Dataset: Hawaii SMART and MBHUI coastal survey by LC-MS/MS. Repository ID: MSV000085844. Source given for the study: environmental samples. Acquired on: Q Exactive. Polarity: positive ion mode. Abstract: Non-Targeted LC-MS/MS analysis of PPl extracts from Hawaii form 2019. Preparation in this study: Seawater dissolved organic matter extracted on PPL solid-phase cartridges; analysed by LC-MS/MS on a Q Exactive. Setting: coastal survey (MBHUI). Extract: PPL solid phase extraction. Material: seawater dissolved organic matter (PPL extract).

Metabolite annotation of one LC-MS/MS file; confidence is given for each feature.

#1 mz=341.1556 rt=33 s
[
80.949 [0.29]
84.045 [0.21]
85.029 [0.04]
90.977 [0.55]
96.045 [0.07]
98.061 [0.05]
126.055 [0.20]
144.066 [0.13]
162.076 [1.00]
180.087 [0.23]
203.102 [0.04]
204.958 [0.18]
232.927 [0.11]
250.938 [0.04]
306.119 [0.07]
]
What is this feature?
Peaks explained: 180.087 C6H14NO5+, 162.076 C6H12NO4+, 84.045 C4H6NO+. C12H25N2O9+; most likely C12H24N2O9 as [M+H]+. No structure assigned. Likely class: Organooxygen compounds. Confidence 0.99.
Possible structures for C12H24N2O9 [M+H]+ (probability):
- 0.07 Glycan Chitobiose, NC1C(OC2C(CO)OC(O)C(N)C2O)OC(CO)C(O)C1O
- 0.06 beta-GlcpN-(1->3)-GlcpN, NC1C(OC2C(N)C(O)OC(CO)C2O)OC(CO)C(O)C1O
- 0.04 lactosediamine, NC(C=O)C(O)C(OC1OC(CO)C(O)C(O)C1N)C(O)CO
- 0.83 none of these

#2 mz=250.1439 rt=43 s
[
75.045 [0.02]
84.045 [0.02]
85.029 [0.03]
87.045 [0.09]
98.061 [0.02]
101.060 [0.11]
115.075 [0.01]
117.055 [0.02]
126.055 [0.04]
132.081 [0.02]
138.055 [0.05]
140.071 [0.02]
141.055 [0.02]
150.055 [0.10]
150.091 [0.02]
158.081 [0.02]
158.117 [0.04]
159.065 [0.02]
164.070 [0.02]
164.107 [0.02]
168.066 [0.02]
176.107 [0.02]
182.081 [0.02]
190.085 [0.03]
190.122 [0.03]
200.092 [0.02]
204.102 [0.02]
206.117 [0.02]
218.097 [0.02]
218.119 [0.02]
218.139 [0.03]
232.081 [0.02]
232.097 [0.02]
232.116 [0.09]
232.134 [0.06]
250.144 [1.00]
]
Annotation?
Assigned ions: 232.134 C14H18NO2+, 150.055 C8H8NO2+, 138.055 C7H8NO2+, 126.055 C6H8NO2+, 101.060 C5H9O2+, 87.045 C4H7O2+. Ion formula C14H20NO3+; adduct and structure open. Confidence 0.93.

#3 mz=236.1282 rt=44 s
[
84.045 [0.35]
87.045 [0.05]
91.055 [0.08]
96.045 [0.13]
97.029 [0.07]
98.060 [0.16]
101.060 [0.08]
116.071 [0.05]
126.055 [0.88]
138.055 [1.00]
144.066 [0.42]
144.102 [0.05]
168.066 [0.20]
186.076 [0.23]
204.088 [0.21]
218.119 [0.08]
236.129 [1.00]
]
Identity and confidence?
Ion formula C13H18NO3+; adduct and structure open. Confidence 0.99.

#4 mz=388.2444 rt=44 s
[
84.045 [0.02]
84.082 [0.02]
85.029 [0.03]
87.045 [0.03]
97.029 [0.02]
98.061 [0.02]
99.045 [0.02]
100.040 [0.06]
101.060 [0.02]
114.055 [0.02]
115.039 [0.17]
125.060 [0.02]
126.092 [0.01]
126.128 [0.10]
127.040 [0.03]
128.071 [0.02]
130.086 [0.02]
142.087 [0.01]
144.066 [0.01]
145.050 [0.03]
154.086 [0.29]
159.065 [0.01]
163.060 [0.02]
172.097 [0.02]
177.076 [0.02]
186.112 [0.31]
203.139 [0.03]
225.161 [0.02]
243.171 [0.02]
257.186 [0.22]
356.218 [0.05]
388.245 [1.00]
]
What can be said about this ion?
Ion formula C18H34N3O6+; adduct and structure open. Likely class: Carboxylic acids and derivatives. Confidence 0.99.

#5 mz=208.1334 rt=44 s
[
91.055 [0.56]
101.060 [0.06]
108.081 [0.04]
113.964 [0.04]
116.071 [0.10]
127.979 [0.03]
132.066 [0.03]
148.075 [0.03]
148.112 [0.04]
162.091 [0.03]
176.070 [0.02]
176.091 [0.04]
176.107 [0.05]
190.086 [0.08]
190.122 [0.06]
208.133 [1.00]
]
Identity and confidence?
Ion formula C12H18NO2+; adduct and structure open. Confidence 0.98.
